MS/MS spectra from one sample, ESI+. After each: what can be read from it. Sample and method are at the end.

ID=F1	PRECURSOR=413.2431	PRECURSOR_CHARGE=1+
413.2439|10 "precursor"
396.2163|4
298.2118|12
297.2080|100 "C20H27NO+•"
296.2001|8 "C20H26NO+"
282.1847|24 "C19H24NO+"
266.1899|4
254.1897|4 "C18H24N+"
109.1012|33 "C8H13+"
81.0700|3
67.0545|6 "C5H7+"
Interpretation: Ion formula probably C24H33N2O4+. Elutes at 3.0 min.

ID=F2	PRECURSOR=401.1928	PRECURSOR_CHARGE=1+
401.1933|100 "precursor"
383.1831|31 "C21H28NaO5+"
369.1675|15 "C20H26NaO5+"
355.2111|4
354.2066|8
260.1281|10
244.1330|5
143.0854|3 "C11H11+"
131.0855|3
109.1013|5 "C8H13+"
107.0855|3 "C8H11+"
95.0855|4 "C7H11+"
81.0699|3 "C6H9+"
69.0703|3 "C5H9+"
Interpretation: Ion C21H30NaO6+, likely [M+Na]+ of C21H30O6; structure open. Elutes at 3.1 min.

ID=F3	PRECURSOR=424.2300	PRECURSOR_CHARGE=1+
393.2171|96
347.1851|31 "C20H27O5+"
329.1744|100 "C20H25O4+"
311.1632|56 "C20H23O3+"
301.1791|50 "C19H25O3+"
283.1688|64 "C19H23O2+"
265.1583|38 "C19H21O+"
237.1637|31
189.0913|33 "C12H13O2+"
181.1010|25 "C14H13+"
171.0803|32 "C12H11O+"
145.0648|24 "C10H9O+"
143.0855|30 "C11H11+"
81.0701|30 "C6H9+"
Interpretation: Ion C22H34NO7+, likely [M+NH4]+ of C22H30O7; structure open. Elutes at 3.0 min.

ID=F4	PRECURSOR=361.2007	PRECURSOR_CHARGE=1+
329.1735|30 "C20H25O4+"
315.1950|68 "C20H27O3+"
311.1635|75 "C20H23O3+"
301.1792|52 "C19H25O3+"
283.1687|100 "C19H23O2+"
265.1584|40 "C19H21O+"
255.1741|52 "C18H23O+"
237.1638|42 "C18H21+"
159.1169|81 "C12H15+"
159.0806|59 "C11H11O+"
145.1012|28
131.0856|68
125.0961|34 "C8H13O+"
111.0804|63 "C7H11O+"
Interpretation: The ion is C21H29O5+. Elutes at 3.1 min.

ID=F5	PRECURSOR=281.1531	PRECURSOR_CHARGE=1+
281.1533|100 "precursor"
263.1430|15 "C19H19O+"
237.1639|9 "C18H21+"
235.1481|20 "C18H19+"
225.0911|16 "C15H13O2+"
223.1119|90 "C16H15O+"
205.1013|17 "C16H13+"
195.1169|39 "C15H15+"
193.1013|13 "C15H13+"
181.1011|22 "C14H13+"
180.0934|11 "C14H12+•"
167.0856|10 "C13H11+"
165.0698|11 "C13H9+"
155.0856|10 "C12H11+"
Interpretation: The ion is C19H21O2+. Elutes at 3.2 min.

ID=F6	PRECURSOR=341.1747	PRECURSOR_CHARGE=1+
341.1750|71 "precursor"
327.1588|30 "C20H23O4+"
323.1641|33 "C21H23O3+"
309.1479|81 "C20H21O3+"
291.1373|62 "C20H19O2+"
281.1531|47 "C19H21O2+"
273.1271|32 "C20H17O+"
263.1428|90 "C19H19O+"
253.0857|29 "C16H13O3+"
245.1326|48 "C19H17+"
235.1481|100 "C18H19+"
223.1121|32 "C16H15O+"
195.1170|40 "C15H15+"
193.1012|34 "C15H13+"
Interpretation: The ion is C21H25O4+. Elutes at 3.1 min.

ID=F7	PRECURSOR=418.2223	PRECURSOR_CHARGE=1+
418.2220|100 "precursor"
400.2122|25 "C23H30NO5+"
372.2173|23 "C22H30NO4+"
354.2053|23 "C22H28NO3+"
276.1227|35 "C15H18NO4+"
271.1696|22 "C18H23O2+"
248.1279|33 "C14H18NO3+"
230.1174|59 "C14H16NO2+"
172.0602|29 "C7H10NO4+"
138.0551|23 "C7H8NO2+"
126.0550|48 "C6H8NO2+"
123.0804|23 "C8H11O+"
93.0699|20 "C7H9+"
81.0701|23 "C6H9+"
Interpretation: The ion is C23H32NO6+. Elutes at 3.0 min.

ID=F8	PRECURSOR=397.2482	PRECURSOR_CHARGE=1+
397.2488|100 "precursor"
380.2217|5 "C24H30NO3+"
353.2592|6 "C23H33N2O+"
338.2111|5 "C22H28NO2+"
281.2136|6 "C20H27N+•"
266.1898|9 "C19H24N+"
265.1951|5 "C20H25+"
209.1326|6 "C16H17+"
201.1640|5 "C15H21+"
199.1485|11 "C15H19+"
183.1169|4 "C14H15+"
157.1010|5 "C12H13+"
145.1011|5
109.1011|7 "C8H13+"
Interpretation: The ion is C24H33N2O3+. Elutes at 3.0 min.

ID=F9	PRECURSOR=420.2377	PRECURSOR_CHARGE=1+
402.2277|46 "C23H32NO5+"
278.1382|65 "C15H20NO4+"
261.1318|9
260.1278|100 "C15H18NO3+"
242.1173|11 "C15H16NO2+"
234.1128|7 "C13H16NO3+"
232.1332|9 "C14H18NO2+"
216.1022|10 "C13H14NO2+"
214.1226|10 "C14H16NO+"
168.0656|19 "C8H10NO3+"
123.0804|32 "C8H11O+"
109.1012|12 "C8H13+"
95.0855|19 "C7H11+"
81.0700|21 "C6H9+"
Interpretation: Ion formula probably C23H34NO6+. Elutes at 3.0 min.
Ranked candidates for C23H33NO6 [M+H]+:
- Strophanthidin oxime, CC12CCC3C(CCC4(O)CC(O)CCC34C=NO)C1(O)CCC2C1=COC(=O)C1 (0.14)
- CC12CCC3C(CCC4(O)CC(O)CCC34C=NO)C1(O)CCC2C1=CC(=O)OC1 (0.12)
- CC12CCC3C(CCC4(O)CC(O)CCC34CN=O)C1(O)CCC2C1=CC(=O)OC1 (0.05)
- not listed (0.69)

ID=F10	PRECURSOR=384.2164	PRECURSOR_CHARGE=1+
384.2161|100 "precursor"
338.2120|5 "C22H28NO2+"
330.1784|6
329.1745|8 "C20H25O4+"
242.1176|15 "C15H16NO2+"
145.1013|7
143.0854|7 "C11H11+"
131.0855|9
109.1012|6 "C8H13+"
107.0854|5 "C8H11+"
105.0699|10 "C8H9+"
95.0856|6 "C7H11+"
81.0701|6 "C6H9+"
69.0703|7 "C5H9+"
Interpretation: Ion formula probably C23H30NO4+. Elutes at 2.9 min.

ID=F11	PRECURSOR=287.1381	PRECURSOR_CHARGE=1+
287.1382|100 "precursor"
270.1121|29 "C16H16NO3+"
269.1286|5 "C16H17N2O2+"
243.1491|14 "C15H19N2O+"
241.1343|5 "C15H17N2O+"
228.1021|12 "C14H14NO2+"
224.1070|4 "C15H14NO+"
198.1277|6 "C14H16N+"
196.1120|4 "C14H14N+"
184.1121|24 "C13H14N+"
182.0963|7 "C13H12N+"
172.1120|10 "C12H14N+"
171.1044|8 "C12H13N+•"
155.0853|5 "C12H11+"
Interpretation: The ion is C16H19N2O3+. Elutes at 3.1 min.

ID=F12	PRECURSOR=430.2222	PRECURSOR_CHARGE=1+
430.2213|32 "precursor"
398.2325|8
291.1453|3
290.1378|5 "C16H20NO4+"
289.1270|13
288.1225|100 "C16H18NO4+"
270.1123|3
248.0913|5 "C13H14NO4+"
247.0836|6
246.0760|5 "C13H12NO4+"
242.1175|6 "C15H16NO2+"
228.1020|8 "C14H14NO2+"
171.1042|17 "C12H13N+•"
107.0856|4 "C8H11+"
Interpretation: The ion is C24H32NO6+. Elutes at 2.9 min.

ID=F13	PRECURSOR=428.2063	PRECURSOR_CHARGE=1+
428.2067|100 "precursor"
288.1220|11 "C16H18NO4+"
287.1386|4
283.1688|8 "C19H23O2+"
281.1533|10 "C19H21O2+"
237.1638|9 "C18H21+"
235.1481|18 "C18H19+"
227.1067|6 "C15H15O2+"
207.1169|4 "C16H15+"
195.1169|6 "C15H15+"
193.1012|4 "C15H13+"
181.1012|9 "C14H13+"
160.0605|5 "C6H10NO4+"
128.0341|4 "C5H6NO3+"
Interpretation: Ion formula probably C24H30NO6+. Elutes at 2.9 min.

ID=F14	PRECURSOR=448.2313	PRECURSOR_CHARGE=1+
430.2220|31 "C24H32NO6+"
306.1328|44 "C16H20NO5+"
289.1261|10
288.1225|100 "C16H18NO4+"
262.1071|6 "C14H16NO4+"
244.1331|6 "C15H18NO2+"
242.1176|16 "C15H16NO2+"
228.1020|11 "C14H14NO2+"
196.0604|19 "C9H10NO4+"
171.1042|16 "C12H13N+•"
123.0804|35 "C8H11O+"
105.0699|7 "C8H9+"
95.0855|23 "C7H11+"
81.0700|24 "C6H9+"
Interpretation: Ion C24H34NO7+, likely [M+H]+ of C24H33NO7; structure open. Elutes at 2.9 min.

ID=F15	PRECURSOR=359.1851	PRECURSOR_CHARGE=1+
313.1790|42 "C20H25O3+"
309.1478|49 "C20H21O3+"
281.1531|80 "C19H21O2+"
263.1427|75 "C19H19O+"
253.1585|74 "C18H21O+"
235.1480|100 "C18H19+"
229.0859|65 "C14H13O3+"
225.1638|47 "C17H21+"
223.1119|48 "C16H15O+"
195.1168|70 "C15H15+"
181.1011|52 "C14H13+"
169.1012|51 "C13H13+"
131.0855|56
81.0700|99 "C6H9+"
Interpretation: The ion is C21H27O5+. Elutes at 3.1 min.

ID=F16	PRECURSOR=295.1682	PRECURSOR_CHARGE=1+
295.1685|100 "precursor"
277.1581|19 "C20H21O+"
267.1740|47 "C19H23O+"
249.1635|40 "C19H21+"
239.1793|14 "C18H23+"
209.1323|11 "C16H17+"
207.1169|19 "C16H15+"
193.1013|14 "C15H13+"
181.1011|14 "C14H13+"
174.1276|11
171.0805|12 "C12H11O+"
143.0856|20 "C11H11+"
131.0855|17
69.0702|16 "C5H9+"
Interpretation: The ion is C20H23O2+. Elutes at 3.0 min.

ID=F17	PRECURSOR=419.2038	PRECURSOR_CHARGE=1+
419.2014|12 "precursor"
402.1910|6
401.1937|70 "C21H30NaO6+"
370.1655|4
369.1675|62
358.2071|11
357.2040|100 "C20H30NaO4+"
325.1772|17 "C19H26NaO3+"
145.1013|5
143.0857|7 "C11H11+"
131.0854|4
109.1013|12 "C8H13+"
107.0856|4
81.0700|7 "C6H9+"
Interpretation: Ion C21H32NaO7+, likely [M+Na]+ of C21H32O7; structure open. Elutes at 3.2 min.

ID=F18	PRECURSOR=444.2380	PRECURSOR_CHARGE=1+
444.2366|26 "precursor"
412.2482|6
304.1532|5 "C17H22NO4+"
303.1426|12
302.1380|100 "C17H20NO4+"
284.1274|8 "C17H18NO3+"
262.1067|4 "C14H16NO4+"
261.0990|6
256.1328|8 "C16H18NO2+"
238.1230|5 "C16H16NO+"
172.1120|9 "C12H14N+"
171.1042|22 "C12H13N+•"
155.0854|4
107.0855|5 "C8H11+"
Interpretation: The ion is C25H34NO6+. Elutes at 2.9 min.

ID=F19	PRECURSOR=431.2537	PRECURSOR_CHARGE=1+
431.2548|14 "precursor"
414.2279|8 "C24H32NO5+"
413.2436|32 "C24H33N2O4+"
396.2167|14 "C24H30NO4+"
385.2493|5 "C23H33N2O3+"
368.2222|7 "C23H30NO3+"
354.2065|4 "C22H28NO3+"
298.2121|13
297.2080|100 "C20H27NO+•"
296.1999|6 "C20H26NO+"
282.1847|16 "C19H24NO+"
109.1012|48 "C8H13+"
81.0699|6 "C6H9+"
67.0545|7 "C5H7+"
Interpretation: Ion C24H35N2O5+, likely [M+H]+ of C24H34N2O5; structure open. Elutes at 3.0 min.

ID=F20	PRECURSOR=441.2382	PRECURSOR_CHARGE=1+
441.2386|97 "precursor"
424.2118|23 "C25H30NO5+"
312.1952|72 "C20H26NO2+"
301.1542|14 "C17H21N2O3+"
283.1688|9 "C19H23O2+"
281.1531|26 "C19H21O2+"
237.1638|8 "C18H21+"
235.1481|21 "C18H19+"
181.1012|8 "C14H13+"
172.1121|9 "C12H14N+"
130.0499|100 "C5H8NO3+"
102.0550|8 "C4H8NO2+"
86.0601|13 "C4H8NO+"
85.0285|9 "C4H5O2+"
Interpretation: The ion is C25H33N2O5+. Elutes at 3.1 min.

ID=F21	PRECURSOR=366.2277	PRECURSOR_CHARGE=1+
313.1793|100 "C20H25O3+"
295.1688|55 "C20H23O2+"
285.1846|32 "C19H25O2+"
267.1741|48 "C19H23O+"
239.1795|32 "C18H23+"
189.0912|26 "C12H13O2+"
161.0964|25 "C11H13O+"
159.0808|24 "C11H11O+"
145.1013|25
145.0650|41 "C10H9O+"
143.0857|26 "C11H11+"
131.0856|36
105.0699|24 "C8H9+"
95.0855|24 "C7H11+"
Interpretation: The ion is C20H32NO5+. Elutes at 3.2 min.

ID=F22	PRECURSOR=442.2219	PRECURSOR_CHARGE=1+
442.2224|100 "precursor"
303.1441|3
302.1379|12 "C17H20NO4+"
283.1688|7 "C19H23O2+"
281.1530|9 "C19H21O2+"
237.1638|8 "C18H21+"
235.1480|16 "C18H19+"
227.1066|6 "C15H15O2+"
207.1169|3 "C16H15+"
195.1167|5 "C15H15+"
183.1170|4 "C14H15+"
181.1011|8 "C14H13+"
174.0761|4 "C7H12NO4+"
114.0550|3 "C5H8NO2+"
Interpretation: The ion is C25H32NO6+. Elutes at 2.9 min.

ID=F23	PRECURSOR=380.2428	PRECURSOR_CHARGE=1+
380.2432|100 "precursor"
362.2329|25 "C21H32NO4+"
202.1225|10 "C13H16NO+"
174.1276|15 "C12H16N+"
173.0961|22 "C12H13O+"
147.0803|13 "C10H11O+"
145.1012|28
143.0855|14 "C11H11+"
131.0855|14
119.0855|12 "C9H11+"
95.0855|10 "C7H11+"
93.0699|10 "C7H9+"
81.0700|11 "C6H9+"
69.0701|10 "C5H9+"
Interpretation: The ion is C21H34NO5+. Elutes at 3.0 min.

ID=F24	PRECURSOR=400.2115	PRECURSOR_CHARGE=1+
400.2117|100 "precursor"
283.1698|6 "C19H23O2+"
281.1534|8 "C19H21O2+"
269.1542|6 "C18H21O2+"
260.1280|13 "C15H18NO3+"
237.1639|7 "C18H21+"
235.1484|11 "C18H19+"
227.1068|5 "C15H15O2+"
195.1169|4 "C15H15+"
181.1011|6 "C14H13+"
163.0755|6 "C10H11O2+"
145.1011|4
109.1011|4 "C8H13+"
81.0700|5 "C6H9+"
Interpretation: Ion formula probably C23H30NO5+. Elutes at 2.9 min.

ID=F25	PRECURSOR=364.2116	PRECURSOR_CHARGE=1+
311.1634|61 "C20H23O3+"
293.1528|45 "C20H21O2+"
265.1583|93 "C19H21O+"
247.1480|56 "C19H19+"
237.1637|57 "C18H21+"
213.0910|81
207.1172|42
185.0961|48 "C13H13O+"
181.1011|54 "C14H13+"
171.1168|47 "C13H15+"
161.0961|49 "C11H13O+"
131.0856|47
95.0855|52 "C7H11+"
81.0700|100 "C6H9+"
Interpretation: Ion C20H30NO5+, likely [M+NH4]+ of C20H26O5; structure open. Elutes at 2.9 min.

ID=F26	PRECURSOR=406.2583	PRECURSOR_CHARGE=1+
406.2628|11 "precursor"
389.2519|7
388.2484|46 "C23H34NO4+"
264.1590|63 "C15H22NO3+"
247.1526|10
246.1487|100 "C15H20NO2+"
220.1332|8 "C13H18NO2+"
184.1118|6 "C13H14N+"
172.1121|11 "C12H14N+"
154.0862|14 "C8H12NO2+"
130.0651|7 "C9H8N+"
123.0804|35 "C8H11O+"
95.0855|16 "C7H11+"
81.0700|20 "C6H9+"
Interpretation: Ion C23H36NO5+, likely [M+H]+ of C23H35NO5; structure open. Elutes at 3.0 min.

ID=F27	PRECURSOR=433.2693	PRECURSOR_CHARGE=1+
416.2434|51 "C24H34NO5+"
415.2605|82 "C24H35N2O4+"
387.2651|17 "C23H35N2O3+"
292.1535|56 "C16H22NO4+"
290.1468|68
289.1445|66 "C17H21O4+"
288.1423|41
274.1437|100 "C16H20NO3+"
230.1185|37 "C14H16NO2+"
184.1124|18 "C13H14N+"
123.0805|43 "C8H11O+"
109.1012|24 "C8H13+"
95.0855|33 "C7H11+"
81.0700|33 "C6H9+"
Interpretation: The ion is C24H37N2O5+. Elutes at 3.1 min.

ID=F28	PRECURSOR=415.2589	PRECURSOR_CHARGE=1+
415.2593|72 "precursor"
397.2489|52 "C24H33N2O3+"
360.2000|10
359.1966|100 "C20H27N2O4+"
341.1862|56 "C20H25N2O3+"
324.1585|13
298.2112|11
296.1632|9 "C19H22NO2+"
281.2134|13 "C20H27N+•"
249.1232|37 "C13H17N2O3+"
247.1076|10 "C13H15N2O3+"
230.0811|11 "C13H12NO3+"
109.1012|46 "C8H13+"
67.0546|9 "C5H7+"
Interpretation: Ion C24H35N2O4+, likely [M+H]+ of C24H34N2O4; structure open. Elutes at 3.0 min.

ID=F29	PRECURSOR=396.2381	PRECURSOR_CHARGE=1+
329.1746|25 "C20H25O4+"
311.1635|51 "C20H23O3+"
297.1841|26 "C20H25O2+"
293.1531|69 "C20H21O2+"
283.1689|100 "C19H23O2+"
265.1585|76 "C19H21O+"
237.1640|49 "C18H21+"
195.1169|22 "C15H15+"
181.1012|30 "C14H13+"
169.1013|21 "C13H13+"
145.1014|21
143.0856|20 "C11H11+"
107.0856|27 "C8H11+"
95.0856|27 "C7H11+"
Interpretation: Ion C21H34NO6+, likely [M+NH4]+ of C21H30O6; structure open. Elutes at 3.2 min.

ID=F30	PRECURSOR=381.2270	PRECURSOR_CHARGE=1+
381.2249|37 "precursor"
345.2060|60 "C21H29O4+"
327.1948|29 "C21H27O3+"
313.1789|79 "C20H25O3+"
295.1684|71 "C20H23O2+"
287.1636|44 "C18H23O3+"
285.1842|40 "C19H25O2+"
269.1533|52 "C18H21O2+"
267.1739|56 "C19H23O+"
189.0909|60 "C12H13O2+"
171.0804|27 "C12H11O+"
161.0961|42 "C11H13O+"
145.0648|100 "C10H9O+"
143.0855|38 "C11H11+"
Interpretation: Ion formula probably C21H33O6+. Elutes at 3.0 min.

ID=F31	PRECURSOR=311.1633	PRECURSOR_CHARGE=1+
311.1637|100 "precursor"
293.1530|56 "C20H21O2+"
283.1688|31 "C19H23O2+"
275.1995|48
265.1580|65 "C19H21O+"
247.1480|52 "C19H19+"
207.1169|35 "C16H15+"
205.1011|41 "C16H13+"
181.1012|37 "C14H13+"
131.0856|56
121.0648|52 "C8H9O+"
105.0698|37 "C8H9+"
93.0698|31 "C7H9+"
81.0699|39 "C6H9+"
Interpretation: The ion is C20H23O3+. Co-elutes with F25, which gives this ion as a fragment: possibly formed in the source. Elutes at 2.9 min.

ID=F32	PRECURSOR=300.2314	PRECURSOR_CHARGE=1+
300.2317|5 "precursor"
283.2250|11
282.2211|100 "C20H28N+"
214.1590|20 "C15H20N+"
69.0701|6 "C5H9+"
Interpretation: Ion C20H30NO+, likely [M+H]+ of C20H29NO; structure open. Elutes at 2.9 min.

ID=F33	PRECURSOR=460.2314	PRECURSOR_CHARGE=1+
460.2329|100 "precursor"
443.2234|12
442.2227|49 "C25H32NO6+"
410.1956|13 "C24H28NO5+"
318.1325|19 "C17H20NO5+"
302.1376|50 "C17H20NO4+"
301.1181|11
285.1232|15
143.0855|11 "C11H11+"
109.1012|24 "C8H13+"
95.0855|14 "C7H11+"
83.0492|14 "C5H7O+"
81.0700|20 "C6H9+"
69.0702|12 "C5H9+"
Interpretation: Ion formula probably C25H34NO7+. Elutes at 2.9 min.

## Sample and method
Source given for the study: environmental samples
MS platform: Q Exactive
Preparation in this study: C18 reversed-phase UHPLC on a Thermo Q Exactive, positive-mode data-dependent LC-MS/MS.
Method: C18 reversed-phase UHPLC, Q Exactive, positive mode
Data set: EMP 500 Metabolomics
